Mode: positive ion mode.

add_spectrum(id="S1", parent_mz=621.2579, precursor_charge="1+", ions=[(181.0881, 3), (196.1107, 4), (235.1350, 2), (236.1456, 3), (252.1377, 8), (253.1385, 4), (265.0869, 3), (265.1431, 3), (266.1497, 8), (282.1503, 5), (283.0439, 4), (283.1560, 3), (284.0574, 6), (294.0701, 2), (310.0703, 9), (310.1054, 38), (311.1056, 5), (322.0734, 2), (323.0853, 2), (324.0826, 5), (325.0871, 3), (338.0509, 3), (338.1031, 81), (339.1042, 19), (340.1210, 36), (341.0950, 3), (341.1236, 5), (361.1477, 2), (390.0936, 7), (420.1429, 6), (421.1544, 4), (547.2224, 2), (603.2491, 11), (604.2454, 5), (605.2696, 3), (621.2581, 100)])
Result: Formula only (level 4): C32H39F3N2O5S, [M+H]+. Retention 463 s.
Fragment ions: 181.0881: C7H17O3S+; 196.1107: C14H14N+; 283.0439: C10H13F2O5S+; 284.0574: C12H14NO5S+; 338.1031: C22H14N2O2+•; 390.0936: C20H15F3NO4+; 603.2491: C32H38F3N2O4S+ loss of H2O; 621.2581: precursor

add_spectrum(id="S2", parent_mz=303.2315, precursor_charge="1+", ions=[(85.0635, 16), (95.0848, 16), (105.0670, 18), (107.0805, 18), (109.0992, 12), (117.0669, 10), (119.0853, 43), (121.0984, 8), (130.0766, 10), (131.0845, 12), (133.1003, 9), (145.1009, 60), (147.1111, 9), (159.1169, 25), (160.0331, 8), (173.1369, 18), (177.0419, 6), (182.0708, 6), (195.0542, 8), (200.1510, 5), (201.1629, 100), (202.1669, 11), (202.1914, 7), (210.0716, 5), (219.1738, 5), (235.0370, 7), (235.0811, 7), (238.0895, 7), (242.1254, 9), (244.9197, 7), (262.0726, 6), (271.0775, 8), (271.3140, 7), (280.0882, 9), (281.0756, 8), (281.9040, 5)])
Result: The ion is C20H31O2+. Class: Prenol lipids. Retention 474 s.
Fragment ions: 85.0635: C5H9O+; 95.0848: C7H11+; 119.0853: C9H11+; 130.0766: C10H10+•; 131.0845: C10H11+; 133.1003: C10H13+; 145.1009: C11H13+; 159.1169: C12H15+; 201.1629: C15H21+; 219.1738: C15H23O+ loss of C5H8O

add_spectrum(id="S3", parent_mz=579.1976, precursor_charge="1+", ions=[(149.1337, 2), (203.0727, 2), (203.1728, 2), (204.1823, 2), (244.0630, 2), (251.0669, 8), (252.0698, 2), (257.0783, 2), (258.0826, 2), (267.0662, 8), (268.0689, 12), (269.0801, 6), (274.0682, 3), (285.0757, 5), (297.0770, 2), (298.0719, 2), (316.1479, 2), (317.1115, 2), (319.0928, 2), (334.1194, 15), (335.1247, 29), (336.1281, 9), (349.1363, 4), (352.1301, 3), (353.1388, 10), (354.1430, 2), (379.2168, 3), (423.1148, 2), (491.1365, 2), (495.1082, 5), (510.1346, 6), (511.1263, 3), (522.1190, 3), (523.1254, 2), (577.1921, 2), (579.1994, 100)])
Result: Ion C33H32NaO8+, likely [M+Na]+ of C33H32O8; structure open. Retention 485 s.
Chance of each structure for C33H32O8 [M+Na]+: 0.09 C=CC(C)(C)c1c2c(c(OC3c4c(ccc5ccc(=O)oc45)OC(C)(C)C3O)c3ccc(=O)oc13)C=CC(C)(C)O2; 0.03 C=CC(C)(C)c1c2c(cc3ccc(=O)oc13)C(OC1c3c(ccc4ccc(=O)oc34)OC(C)(C)C1O)=CC(C)(C)O2; 0.88 other
Fragment ions: 251.0669: C14H12NaO3+; 257.0783: C13H14NaO4+; 268.0689: C14H13NaO4+•; 269.0801: C16H13O4+; 319.0928: C18H16NaO4+; 334.1194: C21H18O4+•; 335.1247: C19H20NaO4+

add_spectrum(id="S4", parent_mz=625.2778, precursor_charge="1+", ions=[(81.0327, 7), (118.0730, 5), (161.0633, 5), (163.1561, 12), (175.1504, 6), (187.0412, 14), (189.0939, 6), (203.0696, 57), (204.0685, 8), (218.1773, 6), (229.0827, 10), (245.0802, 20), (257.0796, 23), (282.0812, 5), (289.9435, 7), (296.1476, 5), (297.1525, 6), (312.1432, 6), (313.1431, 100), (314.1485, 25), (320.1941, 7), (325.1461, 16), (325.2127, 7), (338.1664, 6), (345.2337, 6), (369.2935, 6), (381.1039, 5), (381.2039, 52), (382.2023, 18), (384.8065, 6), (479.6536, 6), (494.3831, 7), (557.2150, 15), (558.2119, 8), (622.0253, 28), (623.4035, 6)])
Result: The ion is C38H41O8+. Class: Coumarins and derivatives. Retention 577 s.
Fragment ions: 81.0327: C5H5O+; 203.0696: C12H11O3+; 245.0802: C14H13O4+; 257.0796: C15H13O4+; 297.1525: C12H25O8+; 313.1431: C19H21O4+; 381.2039: C24H29O4+; 557.2150: C33H33O8+ loss of C5H8

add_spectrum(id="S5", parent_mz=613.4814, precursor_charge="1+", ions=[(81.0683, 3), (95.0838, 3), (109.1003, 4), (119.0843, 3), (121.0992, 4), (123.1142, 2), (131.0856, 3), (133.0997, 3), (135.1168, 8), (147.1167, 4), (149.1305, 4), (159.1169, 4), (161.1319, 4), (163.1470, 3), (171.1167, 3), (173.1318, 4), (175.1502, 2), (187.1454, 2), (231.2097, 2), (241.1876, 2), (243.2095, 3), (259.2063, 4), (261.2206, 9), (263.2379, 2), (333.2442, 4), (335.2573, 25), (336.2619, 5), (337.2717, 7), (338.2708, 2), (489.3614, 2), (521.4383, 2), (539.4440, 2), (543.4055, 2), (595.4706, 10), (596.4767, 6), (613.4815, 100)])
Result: Ion C39H65O5+, likely [M+H]+ of C39H64O5; structure open. Class: Glycerolipids. Retention 725 s.
Fragment ions: 109.1003: C8H13+; 119.0843: C9H11+; 131.0856: C10H11+; 133.0997: C10H13+; 135.1168: C10H15+; 147.1167: C11H15+; 159.1169: C12H15+; 161.1319: C12H17+; 163.1470: C12H19+; 171.1167: C13H15+; 173.1318: C13H17+; 231.2097: C17H27+; 243.2095: C18H27+; 261.2206: C18H29O+; 335.2573: C21H35O3+; 337.2717: C21H37O3+; 539.4440: C36H59O3+ loss of C3H6O2; 595.4706: C39H63O4+ loss of H2O; 596.4767: C39H64O4+•; 613.4815: precursor

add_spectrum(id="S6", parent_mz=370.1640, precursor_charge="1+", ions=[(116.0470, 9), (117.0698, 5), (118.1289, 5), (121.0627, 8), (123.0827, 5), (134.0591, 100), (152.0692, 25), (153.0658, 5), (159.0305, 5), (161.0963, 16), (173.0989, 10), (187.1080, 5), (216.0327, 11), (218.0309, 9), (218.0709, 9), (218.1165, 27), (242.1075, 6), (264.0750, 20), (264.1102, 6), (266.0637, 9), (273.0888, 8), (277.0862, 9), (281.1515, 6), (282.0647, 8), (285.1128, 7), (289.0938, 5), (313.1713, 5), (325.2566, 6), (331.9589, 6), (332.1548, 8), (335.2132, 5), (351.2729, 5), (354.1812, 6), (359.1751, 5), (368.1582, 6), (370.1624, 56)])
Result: The ion is C21H24NO5+. Retention 418 s.
Fragment ions: 117.0698: C9H9+; 134.0591: C8H8NO+; 152.0692: C8H10NO2+; 161.0963: C11H13O+; 218.1165: C13H16NO2+; 281.1515: C19H21O2+ loss of C2H3NO3

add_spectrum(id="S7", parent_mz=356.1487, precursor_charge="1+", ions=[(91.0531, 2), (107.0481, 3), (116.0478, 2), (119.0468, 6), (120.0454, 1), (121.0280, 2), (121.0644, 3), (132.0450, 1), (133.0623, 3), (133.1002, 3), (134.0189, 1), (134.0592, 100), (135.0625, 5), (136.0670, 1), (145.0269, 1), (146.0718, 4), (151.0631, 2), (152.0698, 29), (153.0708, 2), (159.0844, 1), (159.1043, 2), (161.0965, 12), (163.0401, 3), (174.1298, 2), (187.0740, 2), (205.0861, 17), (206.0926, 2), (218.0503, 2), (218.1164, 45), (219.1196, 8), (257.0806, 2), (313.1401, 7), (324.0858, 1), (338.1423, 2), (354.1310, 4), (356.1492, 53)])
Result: Ion C20H22NO5+, likely [M+H]+ of C20H21NO5; structure open. Retention 425 s.
Fragment ions: 134.0592: C8H8NO+; 152.0698: C8H10NO2+; 218.1164: C13H16NO2+; 356.1492: precursor

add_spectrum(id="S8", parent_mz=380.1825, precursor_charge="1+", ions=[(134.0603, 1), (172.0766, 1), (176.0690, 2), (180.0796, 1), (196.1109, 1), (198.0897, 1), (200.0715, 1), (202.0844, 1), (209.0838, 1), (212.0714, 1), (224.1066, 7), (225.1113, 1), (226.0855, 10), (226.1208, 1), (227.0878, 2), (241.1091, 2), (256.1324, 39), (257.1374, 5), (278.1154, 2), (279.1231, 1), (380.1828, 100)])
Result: Ion C21H27NNaO4+, likely [M+Na]+ of C21H27NO4; structure open. Class: Quinolines and derivatives. Retention 449 s.
Fragment ions: 176.0690: C10H10NO2+; 224.1066: C15H14NO+; 226.0855: C14H12NO2+; 256.1324: C16H18NO2+; 278.1154: C18H16NO2+; 380.1828: precursor

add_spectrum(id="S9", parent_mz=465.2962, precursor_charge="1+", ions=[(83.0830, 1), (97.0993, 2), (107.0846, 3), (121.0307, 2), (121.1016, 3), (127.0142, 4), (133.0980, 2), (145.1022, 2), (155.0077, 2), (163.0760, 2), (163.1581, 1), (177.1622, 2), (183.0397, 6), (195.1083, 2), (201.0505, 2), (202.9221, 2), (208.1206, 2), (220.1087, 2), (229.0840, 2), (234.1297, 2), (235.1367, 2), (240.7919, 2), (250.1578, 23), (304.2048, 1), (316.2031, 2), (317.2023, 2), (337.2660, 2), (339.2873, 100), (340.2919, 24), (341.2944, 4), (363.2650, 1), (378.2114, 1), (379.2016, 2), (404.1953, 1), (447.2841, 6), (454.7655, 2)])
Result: Ion C23H46O7P+, likely [M+H]+ of C23H45O7P; structure open. Class: Glycerophospholipids. Retention 531 s.
Chance of each structure for C23H45O7P [M+H]+: 0.48 CCCCCCCCC=CCCCCCCCC(=O)OCC(O)COP(=O)(O)OCC; 0.19 CCCCCCCCC=CCCCCCCCC(=O)OCC(O)COP(=O)(OC)OC; 0.33 other
Fragment ions: 127.0142: C2H8O4P+; 339.2873: C21H39O3+; 447.2841: C23H44O6P+ loss of H2O

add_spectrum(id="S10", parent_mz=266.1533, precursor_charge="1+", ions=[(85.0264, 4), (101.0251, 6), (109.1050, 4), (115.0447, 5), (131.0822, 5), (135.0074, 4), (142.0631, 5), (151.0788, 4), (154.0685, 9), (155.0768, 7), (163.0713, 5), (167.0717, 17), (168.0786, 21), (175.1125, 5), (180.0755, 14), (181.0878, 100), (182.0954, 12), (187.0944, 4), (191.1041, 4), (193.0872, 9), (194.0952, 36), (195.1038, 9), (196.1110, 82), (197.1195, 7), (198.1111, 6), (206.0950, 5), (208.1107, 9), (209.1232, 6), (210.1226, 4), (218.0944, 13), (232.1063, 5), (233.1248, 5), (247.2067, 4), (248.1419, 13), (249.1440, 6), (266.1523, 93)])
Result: The ion is C18H20NO+. Retention 426 s.
Fragment ions: 167.0717: C12H9N+•; 181.0878: C13H11N+•; 182.0954: C13H12N+ loss of C5H8O; 194.0952: C14H12N+ loss of C4H8O; 196.1110: C14H14N+ loss of C4H6O; 206.0950: C15H12N+ loss of C3H8O; 208.1107: C15H14N+ loss of C3H6O; 248.1419: C18H18N+ loss of H2O; 266.1523: precursor

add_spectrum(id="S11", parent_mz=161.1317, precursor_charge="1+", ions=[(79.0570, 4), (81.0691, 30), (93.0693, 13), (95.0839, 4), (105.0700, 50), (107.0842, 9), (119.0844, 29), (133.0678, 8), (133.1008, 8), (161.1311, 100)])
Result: The ion is C12H17+. Retention 520 s.
Fragment ions: 81.0691: C6H9+ loss of C6H8; 93.0693: C7H9+ loss of C5H8; 105.0700: C8H9+ loss of C4H8; 107.0842: C8H11+ loss of C4H6; 119.0844: C9H11+ loss of C3H6; 133.1008: C10H13+ loss of C2H4; 161.1311: precursor

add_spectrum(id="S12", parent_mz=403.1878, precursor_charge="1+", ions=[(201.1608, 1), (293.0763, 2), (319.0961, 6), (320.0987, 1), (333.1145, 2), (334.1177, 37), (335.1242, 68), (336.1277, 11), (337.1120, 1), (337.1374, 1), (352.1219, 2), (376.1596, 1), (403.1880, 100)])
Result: Ion C24H28NaO4+, likely [M+Na]+ of C24H28O4; structure open. Retention 562 s.
Chance of each structure for C24H28O4 [M+Na]+: 0.26 Ponfolin, C=CC(C)(C)Oc1c2c(c(C(C)(C)C=C)c3oc(=O)ccc13)OC(C)(C)C=C2; 0.04 Clausarin, C=CC(C)(C)c1cc2c(O)c3c(c(C(C)(C)C=C)c2oc1=O)OC(C)(C)C=C3; 0.70 other
Fragment ions: 335.1242: C19H20NaO4+ loss of C5H8; 403.1880: precursor

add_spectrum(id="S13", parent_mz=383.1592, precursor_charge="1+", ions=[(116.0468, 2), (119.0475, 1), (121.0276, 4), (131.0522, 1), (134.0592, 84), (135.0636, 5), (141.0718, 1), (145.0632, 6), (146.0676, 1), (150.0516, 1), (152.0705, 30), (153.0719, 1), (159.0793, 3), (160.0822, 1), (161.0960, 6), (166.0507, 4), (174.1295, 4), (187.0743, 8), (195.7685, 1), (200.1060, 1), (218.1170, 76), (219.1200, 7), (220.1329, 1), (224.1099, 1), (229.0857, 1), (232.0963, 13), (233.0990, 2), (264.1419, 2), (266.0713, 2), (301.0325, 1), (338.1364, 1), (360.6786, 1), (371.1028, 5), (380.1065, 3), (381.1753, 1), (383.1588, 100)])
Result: Ion C21H23N2O5+, likely [M+H]+ of C21H22N2O5; structure open. Retention 431 s.
Fragment ions: 121.0276: C7H5O2+; 134.0592: C8H8NO+; 145.0632: C10H9O+; 152.0705: C8H10NO2+; 161.0960: C11H13O+; 187.0743: C12H11O2+; 218.1170: C13H16NO2+; 232.0963: C13H14NO3+; 383.1588: precursor

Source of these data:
Source: Citrus sinensis
MS platform: maXis 4G
Preparation in this study: Plant tissue extracted with ethanol; LC-MS on a Bruker maXis 4G QTOF, samples run in plates.
Genotype: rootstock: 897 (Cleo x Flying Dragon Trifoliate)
Hlb disease rating: 2.5
Material: Roots
Strain: Ruby Red
Health: Survivor
Title: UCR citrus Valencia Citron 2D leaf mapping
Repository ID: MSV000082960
